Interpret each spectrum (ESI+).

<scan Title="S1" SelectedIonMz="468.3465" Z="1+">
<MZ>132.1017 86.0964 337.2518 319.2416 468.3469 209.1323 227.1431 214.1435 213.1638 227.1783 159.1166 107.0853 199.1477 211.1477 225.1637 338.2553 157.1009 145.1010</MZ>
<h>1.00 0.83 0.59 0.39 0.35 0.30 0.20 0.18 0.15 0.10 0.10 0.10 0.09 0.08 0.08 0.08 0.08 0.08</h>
<ann>"C6H14NO2+" "C5H12N+" "C24H33O+" "C24H31+" "precursor" "C16H17+" "C16H19O+" "C11H20NO3+" "C16H21+" "C17H23+" "C12H15+" "C8H11+" "C15H19+" "C16H19+" "C17H21+" "" "C12H13+" "C11H13+"</ann>
</scan>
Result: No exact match. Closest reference: Ile-DCA, CCC(C)C(NC(=O)CCC(C)C1CCC2C3CCC4CC(O)CCC4(C)C3CC(O)C12C)C(=O)O ([M+H-2H2O]+ 470.3629), shifted by -2.0157 (-H2). That gives C30H46NO3+. Treat the relationship as a lead only. It comes off at 5.2 min.

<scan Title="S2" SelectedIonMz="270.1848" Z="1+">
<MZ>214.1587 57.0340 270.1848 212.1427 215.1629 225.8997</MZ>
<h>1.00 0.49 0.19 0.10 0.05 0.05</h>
<ann>"C15H20N+ (loss of C3H4O)" "C3H5O+" "precursor" "C15H18N+ (loss of C3H6O)" "" ""</ann>
</scan>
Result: C18H24NO+; most likely C18H23NO as [M+H]+. No structure assigned. Estimated probability 0.96. It comes off at 6.9 min.

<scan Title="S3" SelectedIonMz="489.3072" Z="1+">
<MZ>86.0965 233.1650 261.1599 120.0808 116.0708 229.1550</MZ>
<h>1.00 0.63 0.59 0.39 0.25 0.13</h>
<ann>"C5H12N+" "C14H21N2O+" "C15H21N2O2+" "C8H10N+" "C5H10NO2+" "C11H21N2O3+"</ann>
</scan>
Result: Composition C26H41N4O5+; not identified further. Likely class: Polypeptides. Estimated probability 1.00. It comes off at 3.9 min.

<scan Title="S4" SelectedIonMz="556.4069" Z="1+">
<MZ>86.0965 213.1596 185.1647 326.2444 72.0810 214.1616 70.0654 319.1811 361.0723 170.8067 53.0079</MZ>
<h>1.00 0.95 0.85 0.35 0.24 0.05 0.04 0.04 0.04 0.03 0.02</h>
<ann>"C5H12N+" "C11H21N2O2+" "C10H21N2O+" "C17H32N3O3+" "C4H10N+" "" "C4H8N+" "" "" "" ""</ann>
</scan>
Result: C28H54N5O6+; most likely C28H53N5O6 as [M+H]+. No structure assigned. Estimated probability 0.99. It comes off at 3.7 min.

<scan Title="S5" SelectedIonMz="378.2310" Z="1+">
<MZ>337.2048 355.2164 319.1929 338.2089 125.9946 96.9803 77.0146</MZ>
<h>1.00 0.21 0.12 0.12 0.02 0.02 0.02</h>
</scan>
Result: Unknown. It comes off at 6.5 min.

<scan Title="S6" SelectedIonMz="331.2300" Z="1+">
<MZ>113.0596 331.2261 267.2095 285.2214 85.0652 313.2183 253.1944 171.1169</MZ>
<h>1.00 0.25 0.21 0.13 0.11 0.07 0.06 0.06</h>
<ann>"C6H9O2+" "precursor" "" "" "C5H9O+" "C18H33O2S+ (loss of H2O)" "" "C13H15+"</ann>
</scan>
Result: Precursor ion composition C18H35O3S+; no structure assigned. It comes off at 4.9 min.

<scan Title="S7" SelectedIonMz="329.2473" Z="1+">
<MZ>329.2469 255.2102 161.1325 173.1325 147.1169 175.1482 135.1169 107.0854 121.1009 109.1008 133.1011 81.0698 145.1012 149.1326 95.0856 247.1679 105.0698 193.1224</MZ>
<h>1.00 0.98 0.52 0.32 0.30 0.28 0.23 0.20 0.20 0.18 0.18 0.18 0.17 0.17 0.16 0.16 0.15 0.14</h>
<ann>"precursor" "C19H27+ (loss of C3H6O2)" "C12H17+" "C13H17+" "C11H15+" "C13H19+" "C10H15+" "C8H11+" "C9H13+" "C8H13+" "C10H13+" "C6H9+" "C11H13+" "C11H17+" "C7H11+" "" "C8H9+" "C12H17O2+"</ann>
</scan>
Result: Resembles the [M+H-H2O]+ spectrum of Androsterone (CC12CCC3C(CCC4CC(O)CCC43C)C1CCC2=O, m/z 273.2213); the precursor differs by +C3H4O. That gives C22H33O2+. Treat the relationship as a lead only. It comes off at 4.6 min.

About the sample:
Source: Rattus
Mass spectrometer: Q Exactive
Preparation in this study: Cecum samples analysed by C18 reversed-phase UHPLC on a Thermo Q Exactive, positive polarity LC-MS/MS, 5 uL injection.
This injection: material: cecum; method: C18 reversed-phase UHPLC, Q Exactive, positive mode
Title: SEED - Rat Cecum
